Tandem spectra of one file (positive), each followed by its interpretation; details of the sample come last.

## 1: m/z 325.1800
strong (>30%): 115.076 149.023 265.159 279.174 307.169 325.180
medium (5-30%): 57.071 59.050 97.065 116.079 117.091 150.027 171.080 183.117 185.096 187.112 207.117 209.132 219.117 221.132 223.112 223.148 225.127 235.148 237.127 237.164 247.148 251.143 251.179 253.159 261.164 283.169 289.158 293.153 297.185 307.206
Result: The ion is C21H25O3+. Confidence 0.99. Observed at 29.3 min.
Peak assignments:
57.071 C4H9+
59.050 C3H7O+
97.065 C6H9O+
115.076 C6H11O2+
117.091 C6H13O2+
149.023 C8H5O3+
171.080 C12H11O+
183.117 C14H15+
185.096 C13H13O+
187.112 C13H15O+
207.117 C16H15+
209.132 C16H17+
219.117 C17H15+
221.132 C17H17+
223.112 C16H15O+
223.148 C17H19+
225.127 C16H17O+
235.148 C18H19+ (loss of C3H6O3)
237.127 C17H17O+ (loss of C4H8O2)
237.164 C18H21+ (loss of C3H4O3)
247.148 C19H19+ (loss of C2H6O3)
251.143 C18H19O+ (loss of C3H6O2)
251.179 C19H23+ (loss of C2H2O3)
253.159 C18H21O+ (loss of C3H4O2)
261.164 C20H21+ (loss of CH2O2 + H2O)
265.159 C19H21O+ (loss of C2H4O2)
279.174 C20H23O+ (loss of CH2O2)
283.169 C19H23O2+ (loss of C2H2O)
289.158 C21H21O+ (loss of 2 H2O)
293.153 C20H21O2+ (loss of CH4O)
297.185 C20H25O2+ (loss of CO)
307.169 C21H23O2+ (loss of H2O)
325.180 C21H25O3+ precursor

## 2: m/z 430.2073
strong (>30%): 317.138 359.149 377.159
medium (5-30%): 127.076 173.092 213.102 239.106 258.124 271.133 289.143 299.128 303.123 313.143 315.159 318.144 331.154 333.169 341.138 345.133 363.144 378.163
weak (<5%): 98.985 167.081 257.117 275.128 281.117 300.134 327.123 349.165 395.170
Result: Likely formula C20H28O9 ([M+NH4]+, ion C20H32NO9+). Confidence 0.99. Observed at 29.4 min.
Peak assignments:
127.076 C7H11O2+
271.133 C17H19O3+
289.143 C17H21O4+
299.128 C18H19O4+
303.123 C17H19O5+
313.143 C19H21O4+
315.159 C19H23O4+
317.138 C18H21O5+
327.123 C19H19O5+
331.154 C19H23O5+ (loss of CH9NO4)
333.169 C19H25O5+ (loss of CH7NO4)
341.138 C20H21O5+ (loss of H11NO4)
345.133 C19H21O6+ (loss of CH11NO3)
359.149 C20H23O6+ (loss of H9NO3)
363.144 C19H23O7+ (loss of CH9NO2)
377.159 C20H25O7+ (loss of 2 H2O + NH3)
395.170 C20H27O8+ (loss of H2O + NH3)

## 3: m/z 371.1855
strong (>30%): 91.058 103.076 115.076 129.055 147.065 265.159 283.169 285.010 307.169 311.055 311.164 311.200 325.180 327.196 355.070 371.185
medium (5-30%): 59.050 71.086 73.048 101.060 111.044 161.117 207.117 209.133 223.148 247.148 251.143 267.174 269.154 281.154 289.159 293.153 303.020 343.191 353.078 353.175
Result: The ion is C22H27O5+. Confidence 0.99. Observed at 29.4 min.
Peak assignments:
59.050 C3H7O+
71.086 C5H11+
101.060 C5H9O2+
103.076 C5H11O2+
111.044 C6H7O2+
115.076 C6H11O2+
129.055 C6H9O3+
147.065 C6H11O4+
161.117 C8H17O3+
207.117 C16H15+
209.133 C16H17+
223.148 C17H19+
247.148 C19H19+
251.143 C18H19O+
265.159 C19H21O+
267.174 C19H23O+
269.154 C18H21O2+
281.154 C19H21O2+ (loss of C3H6O3)
283.169 C19H23O2+ (loss of C3H4O3)
289.159 C21H21O+ (loss of CH6O4)
293.153 C20H21O2+ (loss of C2H6O3)
307.169 C21H23O2+ (loss of CH2O2 + H2O)
311.164 C20H23O3+ (loss of C2H4O2)
325.180 C21H25O3+ (loss of CH2O2)
327.196 C21H27O3+ (loss of CO2)
343.191 C21H27O4+ (loss of CO)
353.175 C22H25O4+ (loss of H2O)
371.185 C22H27O5+ precursor

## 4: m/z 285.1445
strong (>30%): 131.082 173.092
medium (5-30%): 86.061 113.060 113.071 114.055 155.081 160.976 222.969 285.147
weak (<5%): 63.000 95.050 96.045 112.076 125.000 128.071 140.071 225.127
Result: Ion formula probably C13H21N2O5+. Confidence 0.73. Observed at 29.5 min.
Peak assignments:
86.061 C4H8NO+
95.050 C6H7O+
96.045 C5H6NO+
113.060 C6H9O2+
113.071 C5H9N2O+
114.055 C5H8NO2+
131.082 C5H11N2O2+
155.081 C7H11N2O2+
173.092 C7H13N2O3+
285.147 C13H21N2O5+ precursor

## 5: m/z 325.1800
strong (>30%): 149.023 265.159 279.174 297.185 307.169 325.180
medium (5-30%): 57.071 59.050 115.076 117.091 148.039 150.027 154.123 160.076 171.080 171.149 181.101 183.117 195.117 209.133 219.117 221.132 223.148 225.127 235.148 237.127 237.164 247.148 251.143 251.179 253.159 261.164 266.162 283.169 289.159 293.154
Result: The ion is C21H25O3+. Confidence 0.99. Observed at 29.6 min.
Peak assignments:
57.071 C4H9+
59.050 C3H7O+
115.076 C6H11O2+
117.091 C6H13O2+
149.023 C8H5O3+
171.080 C12H11O+
181.101 C14H13+
183.117 C14H15+
195.117 C15H15+
209.133 C16H17+
219.117 C17H15+
221.132 C17H17+
223.148 C17H19+
225.127 C16H17O+
235.148 C18H19+ (loss of C3H6O3)
237.127 C17H17O+ (loss of C4H8O2)
237.164 C18H21+ (loss of C3H4O3)
247.148 C19H19+ (loss of C2H6O3)
251.143 C18H19O+ (loss of C3H6O2)
251.179 C19H23+ (loss of C2H2O3)
253.159 C18H21O+ (loss of C3H4O2)
261.164 C20H21+ (loss of CH2O2 + H2O)
265.159 C19H21O+ (loss of C2H4O2)
279.174 C20H23O+ (loss of CH2O2)
283.169 C19H23O2+ (loss of C2H2O)
289.159 C21H21O+ (loss of 2 H2O)
293.154 C20H21O2+ (loss of CH4O)
297.185 C20H25O2+ (loss of CO)
307.169 C21H23O2+ (loss of H2O)
325.180 C21H25O3+ precursor

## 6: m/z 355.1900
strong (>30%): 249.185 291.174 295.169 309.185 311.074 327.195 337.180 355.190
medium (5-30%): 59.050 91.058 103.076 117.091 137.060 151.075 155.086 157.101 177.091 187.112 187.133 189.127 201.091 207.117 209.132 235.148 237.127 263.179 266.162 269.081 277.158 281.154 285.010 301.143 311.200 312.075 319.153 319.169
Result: The ion is C22H27O4+. Confidence 0.99. Observed at 29.7 min.
Peak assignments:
59.050 C3H7O+
103.076 C5H11O2+
117.091 C6H13O2+
137.060 C8H9O2+
151.075 C9H11O2+
155.086 C12H11+
157.101 C12H13+
177.091 C11H13O2+
187.112 C13H15O+
187.133 C10H19O3+
189.127 C13H17O+
201.091 C13H13O2+
207.117 C16H15+
209.132 C16H17+
235.148 C18H19+
237.127 C17H17O+
263.179 C20H23+ (loss of C2H4O4)
269.081 C16H13O4+ (loss of C6H14)
277.158 C20H21O+ (loss of C2H6O3)
281.154 C19H21O2+ (loss of C3H6O2)
291.174 C21H23O+ (loss of CH2O2 + H2O)
295.169 C20H23O2+ (loss of C2H4O2)
301.143 C18H21O4+ (loss of C4H6)
309.185 C21H25O2+ (loss of CH2O2)
311.200 C21H27O2+ (loss of CO2)
319.169 C22H23O2+ (loss of 2 H2O)
327.195 C21H27O3+ (loss of CO)
337.180 C22H25O3+ (loss of H2O)
355.190 C22H27O4+ precursor

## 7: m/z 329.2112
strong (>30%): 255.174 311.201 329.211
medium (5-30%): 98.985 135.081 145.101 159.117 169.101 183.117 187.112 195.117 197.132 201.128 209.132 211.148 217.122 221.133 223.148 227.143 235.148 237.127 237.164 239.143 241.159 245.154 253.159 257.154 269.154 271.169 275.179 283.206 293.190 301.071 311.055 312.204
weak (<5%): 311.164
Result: The ion is C21H29O3+. Confidence 1.00. Observed at 29.7 min.
Peak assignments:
135.081 C9H11O+
145.101 C11H13+
159.117 C12H15+
169.101 C13H13+
183.117 C14H15+
187.112 C13H15O+
195.117 C15H15+
197.132 C15H17+
201.128 C14H17O+
209.132 C16H17+
211.148 C16H19+
217.122 C14H17O2+
223.148 C17H19+
227.143 C16H19O+
235.148 C18H19+ (loss of C3H10O3)
237.164 C18H21+ (loss of C3H8O3)
239.143 C17H19O+ (loss of C4H10O2)
241.159 C17H21O+ (loss of C4H8O2)
245.154 C16H21O2+ (loss of C5H8O)
253.159 C18H21O+ (loss of C3H8O2)
255.174 C18H23O+ (loss of C3H6O2)
257.154 C17H21O2+ (loss of C4H8O)
269.154 C18H21O2+ (loss of C3H8O)
271.169 C18H23O2+ (loss of C3H6O)
275.179 C21H23+ (loss of 3 H2O)
283.206 C20H27O+ (loss of CH2O2)
293.190 C21H25O+ (loss of 2 H2O)
311.201 C21H27O2+ (loss of H2O)
329.211 C21H29O3+ precursor

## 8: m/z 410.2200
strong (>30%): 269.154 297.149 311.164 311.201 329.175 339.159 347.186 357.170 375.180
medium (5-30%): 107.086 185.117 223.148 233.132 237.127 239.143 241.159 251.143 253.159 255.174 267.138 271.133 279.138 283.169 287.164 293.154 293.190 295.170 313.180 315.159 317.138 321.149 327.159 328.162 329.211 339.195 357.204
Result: Likely formula C21H28O7 ([M+NH4]+, ion C21H32NO7+). Confidence 0.98. Observed at 29.7 min.
Peak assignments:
107.086 C8H11+
185.117 C10H17O3+
223.148 C17H19+
233.132 C18H17+
241.159 C17H21O+
251.143 C18H19O+
253.159 C18H21O+
255.174 C18H23O+
267.138 C18H19O2+
269.154 C18H21O2+
279.138 C19H19O2+
283.169 C19H23O2+
287.164 C18H23O3+
293.154 C20H21O2+
295.170 C20H23O2+
297.149 C19H21O3+
311.164 C20H23O3+ (loss of CH9NO4)
313.180 C20H25O3+ (loss of CH7NO4)
315.159 C19H23O4+ (loss of C2H9NO3)
317.138 C18H21O5+ (loss of C3H11NO2)
321.149 C21H21O3+ (loss of H11NO4)
327.159 C20H23O4+ (loss of CH9NO3)
329.175 C20H25O4+ (loss of CH7NO3)
339.159 C21H23O4+ (loss of H9NO3)
347.186 C20H27O5+ (loss of CH5NO2)
357.170 C21H25O5+ (loss of 2 H2O + NH3)
375.180 C21H27O6+ (loss of H2O + NH3)

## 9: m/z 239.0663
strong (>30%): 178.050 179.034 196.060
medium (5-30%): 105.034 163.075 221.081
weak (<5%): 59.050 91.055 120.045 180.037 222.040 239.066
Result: Ion formula probably C10H11N2O5+. Confidence 0.84. Observed at 29.7 min.
Peak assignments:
91.055 C7H7+
105.034 C7H5O+
178.050 C9H8NO3+ (loss of CH3NO2)
179.034 C9H7O4+ (loss of CH4N2O)
196.060 C9H10NO4+ (loss of HNCO)
239.066 C10H11N2O5+ precursor

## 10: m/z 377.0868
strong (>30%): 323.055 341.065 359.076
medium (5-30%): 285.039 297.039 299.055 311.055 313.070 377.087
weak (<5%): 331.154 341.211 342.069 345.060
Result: The ion is C18H17O9+. Confidence 1.00. Observed at 29.8 min.
Peak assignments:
285.039 C15H9O6+ (loss of C3H8O3)
297.039 C16H9O6+ (loss of C2H8O3)
299.055 C16H11O6+ (loss of C2H6O3)
311.055 C17H11O6+ (loss of CH6O3)
313.070 C17H13O6+ (loss of CH2O2 + H2O)
323.055 C18H11O6+ (loss of 3 H2O)
341.065 C18H13O7+ (loss of 2 H2O)
345.060 C17H13O8+ (loss of CH4O)
359.076 C18H15O8+ (loss of H2O)
377.087 C18H17O9+ precursor

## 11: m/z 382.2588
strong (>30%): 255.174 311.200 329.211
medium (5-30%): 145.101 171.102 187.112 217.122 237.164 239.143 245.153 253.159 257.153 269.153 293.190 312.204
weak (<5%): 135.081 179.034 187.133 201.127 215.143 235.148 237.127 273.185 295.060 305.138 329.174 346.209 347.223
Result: Likely formula C21H32O5 ([M+NH4]+, ion C21H36NO5+). Confidence 0.95. Observed at 29.8 min.
Peak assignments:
135.081 C9H11O+
145.101 C11H13+
171.102 C9H15O3+
179.034 C9H7O4+
187.112 C13H15O+
237.164 C18H21+
253.159 C18H21O+
255.174 C18H23O+
269.153 C18H21O2+
293.190 C21H25O+ (loss of H11NO4)
311.200 C21H27O2+ (loss of H9NO3)
329.211 C21H29O3+ (loss of 2 H2O + NH3)

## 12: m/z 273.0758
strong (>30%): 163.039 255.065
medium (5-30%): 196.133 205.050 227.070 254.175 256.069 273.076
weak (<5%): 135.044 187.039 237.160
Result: Likely formula C15H12O5 ([M+H]+, ion C15H13O5+). Class: Benzofurans. Confidence 0.94. Observed at 29.8 min.
Chance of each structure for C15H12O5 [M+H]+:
Isopestacin, Cc1cc(O)c2c(c1)C(c1c(O)cccc1O)OC2=O 0.19
Cc1cc(O)c2c(c1)C(=O)OC2c1c(O)cccc1O 0.15
1,6,10-trihydroxy-8-methyl-6H-benzo[c][1]benzoxepin-11-one, Cc1cc(O)c2c(c1)C(O)Oc1cccc(O)c1C2=O 0.05
2,3-bis(furan-2-ylmethylidene)-4-oxopentanoic acid, CC(=O)C(=Cc1ccco1)C(=Cc1ccco1)C(=O)O 0.03
none of these 0.58
Peak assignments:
135.044 C8H7O2+
163.039 C9H7O3+
205.050 C11H9O4+ (loss of C4H4O)
227.070 C14H11O3+ (loss of CH2O2)
255.065 C15H11O4+ (loss of H2O)
273.076 C15H13O5+ precursor

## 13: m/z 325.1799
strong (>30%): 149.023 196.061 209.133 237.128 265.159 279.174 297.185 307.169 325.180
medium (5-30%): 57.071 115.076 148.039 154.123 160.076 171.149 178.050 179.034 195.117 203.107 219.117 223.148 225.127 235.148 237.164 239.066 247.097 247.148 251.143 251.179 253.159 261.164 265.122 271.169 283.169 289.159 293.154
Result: The ion is C21H25O3+. Confidence 0.99. Observed at 29.9 min.
Peak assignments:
57.071 C4H9+
115.076 C6H11O2+
149.023 C8H5O3+
195.117 C15H15+
203.107 C13H15O2+
209.133 C16H17+
219.117 C17H15+
223.148 C17H19+
225.127 C16H17O+
235.148 C18H19+ (loss of C3H6O3)
237.128 C17H17O+ (loss of C4H8O2)
237.164 C18H21+ (loss of C3H4O3)
247.148 C19H19+ (loss of C2H6O3)
251.143 C18H19O+ (loss of C3H6O2)
251.179 C19H23+ (loss of C2H2O3)
253.159 C18H21O+ (loss of C3H4O2)
261.164 C20H21+ (loss of CH2O2 + H2O)
265.122 C18H17O2+ (loss of C3H8O)
265.159 C19H21O+ (loss of C2H4O2)
271.169 C18H23O2+ (loss of C3H2O)
279.174 C20H23O+ (loss of CH2O2)
283.169 C19H23O2+ (loss of C2H2O)
289.159 C21H21O+ (loss of 2 H2O)
293.154 C20H21O2+ (loss of CH4O)
297.185 C20H25O2+ (loss of CO)
307.169 C21H23O2+ (loss of H2O)
325.180 C21H25O3+ precursor

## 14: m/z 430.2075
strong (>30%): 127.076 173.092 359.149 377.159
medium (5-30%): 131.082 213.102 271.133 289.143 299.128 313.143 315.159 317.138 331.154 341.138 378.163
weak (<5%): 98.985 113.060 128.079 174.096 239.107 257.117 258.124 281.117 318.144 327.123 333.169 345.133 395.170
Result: Likely formula C20H28O9 ([M+NH4]+, ion C20H32NO9+). Confidence 0.98. Observed at 29.9 min.
Peak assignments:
127.076 C7H11O2+
271.133 C17H19O3+
289.143 C17H21O4+
299.128 C18H19O4+
313.143 C19H21O4+
315.159 C19H23O4+
317.138 C18H21O5+
331.154 C19H23O5+ (loss of CH9NO4)
341.138 C20H21O5+ (loss of H11NO4)
345.133 C19H21O6+ (loss of CH11NO3)
359.149 C20H23O6+ (loss of H9NO3)
377.159 C20H25O7+ (loss of 2 H2O + NH3)

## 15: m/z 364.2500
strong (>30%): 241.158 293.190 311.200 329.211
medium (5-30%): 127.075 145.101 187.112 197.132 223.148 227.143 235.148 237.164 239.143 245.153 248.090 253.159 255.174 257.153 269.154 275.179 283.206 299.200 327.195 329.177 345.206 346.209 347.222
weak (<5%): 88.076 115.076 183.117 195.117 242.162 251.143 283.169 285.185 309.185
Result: Likely formula C21H30O4 ([M+NH4]+, ion C21H34NO4+). Confidence 0.94. Observed at 29.9 min.
Chance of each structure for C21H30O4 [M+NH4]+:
Corticosterone, CC12CCC(=O)C=C1CCC1C2C(O)CC2(C)C(C(=O)CO)CCC12 0.13
none of these 0.87
Peak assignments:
115.076 C6H11O2+
127.075 C7H11O2+
145.101 C11H13+
183.117 C14H15+
187.112 C13H15O+
195.117 C15H15+
197.132 C15H17+
235.148 C18H19+
237.164 C18H21+
245.153 C16H21O2+
251.143 C18H19O+
253.159 C18H21O+
255.174 C18H23O+
269.154 C18H21O2+ (loss of C3H13NO2)
275.179 C21H23+ (loss of H11NO4)
283.169 C19H23O2+ (loss of C2H11NO2)
283.206 C20H27O+ (loss of CH7NO3)
285.185 C19H25O2+ (loss of C2H9NO2)
293.190 C21H25O+ (loss of H9NO3)
299.200 C20H27O2+ (loss of CH7NO2)
311.200 C21H27O2+ (loss of 2 H2O + NH3)
329.211 C21H29O3+ (loss of H2O + NH3)
347.222 C21H31O4+ (loss of NH3)

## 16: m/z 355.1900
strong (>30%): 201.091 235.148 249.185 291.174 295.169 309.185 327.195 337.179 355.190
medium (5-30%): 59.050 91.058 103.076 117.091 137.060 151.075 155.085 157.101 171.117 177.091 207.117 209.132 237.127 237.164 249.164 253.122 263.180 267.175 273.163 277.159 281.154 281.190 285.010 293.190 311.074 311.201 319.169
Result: The ion is C22H27O4+. Confidence 0.99. Observed at 30.0 min.
Peak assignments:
59.050 C3H7O+
103.076 C5H11O2+
117.091 C6H13O2+
137.060 C8H9O2+
151.075 C9H11O2+
155.085 C12H11+
157.101 C12H13+
171.117 C13H15+
177.091 C11H13O2+
201.091 C13H13O2+
207.117 C16H15+
209.132 C16H17+
235.148 C18H19+
237.127 C17H17O+
237.164 C18H21+
249.164 C19H21+
253.122 C17H17O2+
263.180 C20H23+ (loss of C2H4O4)
267.175 C19H23O+ (loss of C3H4O3)
277.159 C20H21O+ (loss of C2H6O3)
281.154 C19H21O2+ (loss of C3H6O2)
281.190 C20H25O+ (loss of C2H2O3)
291.174 C21H23O+ (loss of CH2O2 + H2O)
293.190 C21H25O+ (loss of CH2O3)
295.169 C20H23O2+ (loss of C2H4O2)
309.185 C21H25O2+ (loss of CH2O2)
311.201 C21H27O2+ (loss of CO2)
319.169 C22H23O2+ (loss of 2 H2O)
327.195 C21H27O3+ (loss of CO)
337.179 C22H25O3+ (loss of H2O)
355.190 C22H27O4+ precursor

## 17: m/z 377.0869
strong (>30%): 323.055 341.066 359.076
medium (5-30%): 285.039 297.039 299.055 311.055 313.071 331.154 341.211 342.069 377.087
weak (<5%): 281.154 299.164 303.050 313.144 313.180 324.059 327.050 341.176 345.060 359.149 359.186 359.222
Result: Likely formula C18H16O9 ([M+H]+, ion C18H17O9+). Confidence 0.97. Observed at 30.0 min.
Chance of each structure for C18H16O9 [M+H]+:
O=C1c2cc(O)cc(O)c2C(=O)c2c1cc(O)c(C(CO)C(O)CO)c2O (in silico) 0.14
none of these 0.86
Peak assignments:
285.039 C15H9O6+ (loss of C3H8O3)
297.039 C16H9O6+ (loss of C2H8O3)
299.055 C16H11O6+ (loss of C2H6O3)
311.055 C17H11O6+ (loss of CH6O3)
313.071 C17H13O6+ (loss of CH2O2 + H2O)
323.055 C18H11O6+ (loss of 3 H2O)
341.066 C18H13O7+ (loss of 2 H2O)
345.060 C17H13O8+ (loss of CH4O)
359.076 C18H15O8+ (loss of H2O)
377.087 C18H17O9+ precursor

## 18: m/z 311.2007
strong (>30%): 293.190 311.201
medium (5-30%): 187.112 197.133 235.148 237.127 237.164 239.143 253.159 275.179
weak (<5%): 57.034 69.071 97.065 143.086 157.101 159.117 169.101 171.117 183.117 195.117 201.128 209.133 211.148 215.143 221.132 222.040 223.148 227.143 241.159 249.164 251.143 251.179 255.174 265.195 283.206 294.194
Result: The ion is C21H27O2+. Confidence 1.00. Observed at 30.1 min.
Peak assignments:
57.034 C3H5O+
69.071 C5H9+
97.065 C6H9O+
143.086 C11H11+
157.101 C12H13+
159.117 C12H15+
169.101 C13H13+
171.117 C13H15+
183.117 C14H15+
187.112 C13H15O+
195.117 C15H15+
197.133 C15H17+
201.128 C14H17O+
209.133 C16H17+
211.148 C16H19+
215.143 C15H19O+ (loss of C6H8O)
221.132 C17H17+ (loss of C4H10O2)
223.148 C17H19+ (loss of C4H8O2)
227.143 C16H19O+ (loss of C5H8O)
235.148 C18H19+ (loss of C3H8O2)
237.127 C17H17O+ (loss of C4H10O)
237.164 C18H21+ (loss of C3H6O2)
239.143 C17H19O+ (loss of C4H8O)
241.159 C17H21O+ (loss of C4H6O)
249.164 C19H21+ (loss of C2H6O2)
251.143 C18H19O+ (loss of C3H8O)
251.179 C19H23+ (loss of C2H4O2)
253.159 C18H21O+ (loss of C3H6O)
255.174 C18H23O+ (loss of C3H4O)
265.195 C20H25+ (loss of CH2O2)
275.179 C21H23+ (loss of 2 H2O)
283.206 C20H27O+ (loss of CO)
293.190 C21H25O+ (loss of H2O)
311.201 C21H27O2+ precursor

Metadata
Organism: Aspergillus nidulans
Mass spectrometer: Q Exactive
Preparation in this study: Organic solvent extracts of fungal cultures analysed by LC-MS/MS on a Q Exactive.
Sample metadata: extract: organic solvent extract; strain: FGSC A4; genotype: wild type
Data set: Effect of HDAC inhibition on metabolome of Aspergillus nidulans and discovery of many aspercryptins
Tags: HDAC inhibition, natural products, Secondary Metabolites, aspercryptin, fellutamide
